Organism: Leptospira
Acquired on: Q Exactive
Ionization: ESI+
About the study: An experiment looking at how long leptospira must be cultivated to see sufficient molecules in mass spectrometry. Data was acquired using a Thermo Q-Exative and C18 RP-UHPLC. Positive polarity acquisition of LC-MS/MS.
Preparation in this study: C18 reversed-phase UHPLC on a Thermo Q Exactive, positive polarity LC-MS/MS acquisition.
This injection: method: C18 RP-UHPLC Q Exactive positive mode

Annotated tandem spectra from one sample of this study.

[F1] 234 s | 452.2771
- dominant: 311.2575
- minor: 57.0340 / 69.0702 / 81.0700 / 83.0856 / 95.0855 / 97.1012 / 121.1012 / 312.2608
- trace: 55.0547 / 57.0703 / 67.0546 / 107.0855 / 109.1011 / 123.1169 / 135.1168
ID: Level 3: LPE 16:1 | C21H42NO7P | [M+H]+.

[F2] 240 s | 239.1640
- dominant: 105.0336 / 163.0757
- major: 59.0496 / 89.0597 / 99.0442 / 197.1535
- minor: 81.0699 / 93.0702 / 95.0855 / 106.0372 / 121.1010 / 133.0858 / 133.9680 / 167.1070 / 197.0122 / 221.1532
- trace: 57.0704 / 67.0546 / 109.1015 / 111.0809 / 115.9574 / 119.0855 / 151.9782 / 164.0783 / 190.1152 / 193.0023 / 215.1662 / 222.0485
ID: C14H23O3+; most likely C14H22O3 as [M+H]+. No structure assigned.
Possible structures for C14H22O3 [M+H]+ (probability): 14% geranyl acetoacetate, CC(=O)CC(=O)OCC=C(C)CCC=C(C)C; 86% other

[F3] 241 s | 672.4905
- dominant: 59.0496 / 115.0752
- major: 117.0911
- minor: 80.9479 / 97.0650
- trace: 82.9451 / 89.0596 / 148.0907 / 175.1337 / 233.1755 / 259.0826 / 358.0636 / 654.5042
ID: C33H70NO12+; most likely C33H66O12 as [M+NH4]+. No structure assigned. Likely class: Organooxygen compounds.
Possible structures for C33H66O12 [M+NH4]+ (probability): 8% CC(O)COC(C)COC(C)COC(C)COC(C)COC(C)COC(C)COC(C)COC(C)COC(C)COCC1CO1 (in silico); 3% CC(CO)OCC(C)OCC(C)OCC(C)OCC(C)OCC(C)OCC(C)OCC(C)OCC(C)OCC(C)OCC1CO1 (in silico); 89% other

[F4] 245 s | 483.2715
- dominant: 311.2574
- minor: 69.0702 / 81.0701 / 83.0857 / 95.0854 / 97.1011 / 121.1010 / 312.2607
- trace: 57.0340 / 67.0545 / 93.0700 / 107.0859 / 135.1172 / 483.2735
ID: C22H44O9P+; most likely C22H43O9P as [M+H]+. No structure assigned. Likely class: Glycerophospholipids.

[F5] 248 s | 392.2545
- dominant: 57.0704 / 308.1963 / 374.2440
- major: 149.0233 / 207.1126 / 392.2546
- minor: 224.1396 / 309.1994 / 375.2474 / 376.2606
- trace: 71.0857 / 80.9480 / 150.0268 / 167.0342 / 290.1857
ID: Ion formula probably C21H34N3O4+.

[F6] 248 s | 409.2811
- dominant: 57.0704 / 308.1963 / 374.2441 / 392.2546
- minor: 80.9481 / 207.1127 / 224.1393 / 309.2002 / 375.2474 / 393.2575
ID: Ion formula probably C21H37N4O4+.

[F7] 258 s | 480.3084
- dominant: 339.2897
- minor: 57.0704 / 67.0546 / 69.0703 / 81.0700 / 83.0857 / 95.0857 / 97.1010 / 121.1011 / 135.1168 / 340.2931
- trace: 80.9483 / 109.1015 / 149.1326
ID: Level 3: LPE 18:1 | C23H46NO7P | [M+H]+.

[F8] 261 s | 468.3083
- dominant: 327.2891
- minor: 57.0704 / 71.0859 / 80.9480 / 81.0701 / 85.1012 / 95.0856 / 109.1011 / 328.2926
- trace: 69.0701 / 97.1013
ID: Fragments are those of a lysophosphatidylethanolamine. Mass fits LPE 17:0, C22H46NO7P, as [M+H]+. The spectrum gives chain length, not branching or attachment site.

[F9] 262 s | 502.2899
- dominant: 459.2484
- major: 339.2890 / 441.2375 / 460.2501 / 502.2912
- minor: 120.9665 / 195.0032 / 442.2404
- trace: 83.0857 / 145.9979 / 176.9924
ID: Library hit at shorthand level: LPE 18:1 | C23H46NO7P | [M+Na]+. Compound class: lysophosphatidylethanolamine.

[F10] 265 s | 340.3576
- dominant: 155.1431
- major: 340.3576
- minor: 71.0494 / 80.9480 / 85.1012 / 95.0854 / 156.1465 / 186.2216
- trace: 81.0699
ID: The ion is C22H46NO+.

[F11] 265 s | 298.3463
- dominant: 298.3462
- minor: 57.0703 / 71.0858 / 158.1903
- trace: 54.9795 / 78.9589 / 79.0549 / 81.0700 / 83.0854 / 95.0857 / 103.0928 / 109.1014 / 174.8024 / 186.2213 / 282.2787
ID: The ion is C20H44N+. Likely class: Organonitrogen compounds.

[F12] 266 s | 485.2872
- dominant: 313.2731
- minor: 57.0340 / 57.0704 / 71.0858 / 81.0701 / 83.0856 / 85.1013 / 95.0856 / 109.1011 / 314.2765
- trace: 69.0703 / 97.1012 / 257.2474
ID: [M+H]+ of C22H45O9P. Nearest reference: LPG 16:0; the fit is partial. (lysophosphatidylglycerol)

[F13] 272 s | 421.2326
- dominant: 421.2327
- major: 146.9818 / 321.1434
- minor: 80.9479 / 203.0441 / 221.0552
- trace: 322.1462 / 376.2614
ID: C18H39NaO7P+; most likely C18H39O7P as [M+Na]+. No structure assigned. Likely class: Organic phosphoric acids and derivatives.
Possible structures for C18H39O7P [M+Na]+ (probability): 17% Tri(butoxyethyl)phosphate, CCCCOCCOP(=O)(OCCOCCCC)OCCOCCCC; 83% other

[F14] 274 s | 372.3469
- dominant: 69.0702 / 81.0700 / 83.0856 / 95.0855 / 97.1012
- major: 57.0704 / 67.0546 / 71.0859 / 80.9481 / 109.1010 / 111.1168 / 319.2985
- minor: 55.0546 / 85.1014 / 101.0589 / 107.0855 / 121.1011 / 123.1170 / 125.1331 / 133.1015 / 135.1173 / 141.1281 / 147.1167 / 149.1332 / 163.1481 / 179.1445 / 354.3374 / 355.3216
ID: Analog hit: FA 22:1 amide | [M+H]+ | delta +34.0055 | +H2O2. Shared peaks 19, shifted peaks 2. Likely C22H45NO3, observed as [M+H]+. The link is tentative.

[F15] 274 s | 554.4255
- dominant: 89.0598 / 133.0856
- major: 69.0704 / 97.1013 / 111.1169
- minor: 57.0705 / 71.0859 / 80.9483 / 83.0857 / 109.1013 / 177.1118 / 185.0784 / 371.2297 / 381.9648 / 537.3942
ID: C28H60NO9+; most likely C28H56O9 as [M+NH4]+. No structure assigned. Likely class: Organooxygen compounds.
Possible structures for C28H56O9 [M+NH4]+ (probability): 27% CCCCCCC=CCCCCOCCOCCOCCOCCOCCOCCOCCOCCO; 9% OCCOCCOCCOCCOCCOCCOCCOCCOC1CCCCCCCCCCC1 (in silico); 64% other

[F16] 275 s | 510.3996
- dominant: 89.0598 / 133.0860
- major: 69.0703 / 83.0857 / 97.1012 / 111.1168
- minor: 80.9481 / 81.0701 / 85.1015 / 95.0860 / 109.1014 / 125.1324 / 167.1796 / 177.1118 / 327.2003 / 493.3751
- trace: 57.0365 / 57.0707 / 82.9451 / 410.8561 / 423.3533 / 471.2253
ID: C26H56NO8+; most likely C26H52O8 as [M+NH4]+. No structure assigned. Likely class: Organooxygen compounds.
Possible structures for C26H52O8 [M+NH4]+ (probability): 12% CCCCCCCCC=CCCOCCOCCOCCOCCOCCOCCOCCO (in silico); 5% 2-decyl-1,4,7,10,13,16,19,22-octaoxacyclotetracosane, CCCCCCCCCCC1COCCOCCOCCOCCOCCOCCOCCO1; 83% other

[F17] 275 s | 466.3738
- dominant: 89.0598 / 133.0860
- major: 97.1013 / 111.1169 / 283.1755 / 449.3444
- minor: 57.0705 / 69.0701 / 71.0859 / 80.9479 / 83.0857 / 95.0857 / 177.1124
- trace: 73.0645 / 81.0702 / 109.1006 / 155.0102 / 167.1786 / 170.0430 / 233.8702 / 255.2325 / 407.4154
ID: C24H52NO7+; most likely C24H48O7 as [M+NH4]+. No structure assigned. Likely class: Organooxygen compounds.
Possible structures for C24H48O7 [M+NH4]+ (probability): 8% CCCCCCCCCCC=COCCOCCOCCOCCOCCOCCO (in silico); 5% OCCOCCOCCOCCOCCOCCOC1CCCCCCCCCCC1 (in silico); 87% other

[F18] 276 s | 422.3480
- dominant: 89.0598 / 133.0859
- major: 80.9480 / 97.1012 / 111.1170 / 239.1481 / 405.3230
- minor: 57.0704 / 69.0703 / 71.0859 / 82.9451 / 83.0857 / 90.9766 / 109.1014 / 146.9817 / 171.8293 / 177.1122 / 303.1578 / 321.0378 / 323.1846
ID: C22H48NO6+; most likely C22H44O6 as [M+NH4]+. No structure assigned. Likely class: Organooxygen compounds.
Possible structures for C22H44O6 [M+NH4]+ (probability): 14% CCCCCCC=CCCCCOCCOCCOCCOCCOCCO (in silico); 86% other

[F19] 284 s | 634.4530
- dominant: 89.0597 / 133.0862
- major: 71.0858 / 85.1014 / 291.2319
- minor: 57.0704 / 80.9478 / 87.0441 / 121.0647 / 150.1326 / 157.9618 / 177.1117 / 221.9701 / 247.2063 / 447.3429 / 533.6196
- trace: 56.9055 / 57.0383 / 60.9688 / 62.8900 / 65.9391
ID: Formula C33H60O10, ion [M+NH4]+. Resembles Nonoxynol-9 (CCCCCCCCCc1ccc(OCCOCCOCCOCCOCCOCCOCCOCCOCCO)cc1) but not peak for peak; possibly an isomer. Class: Phenol ethers.

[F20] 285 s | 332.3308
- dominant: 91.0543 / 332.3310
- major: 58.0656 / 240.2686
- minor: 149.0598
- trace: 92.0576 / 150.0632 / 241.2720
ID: [M]+ of C23H42N: Benzyl-dimethyl-tetradecylammonium, CCCCCCCCCCCCCC[N+](C)(C)Cc1ccccc1, or an isomer much like it. Likely class: Benzene and substituted derivatives.
Possible structures for C23H42N [M]+ (probability): 96% Benzyl-dimethyl-tetradecylammonium, CCCCCCCCCCCCCC[N+](C)(C)Cc1ccccc1; 4% other
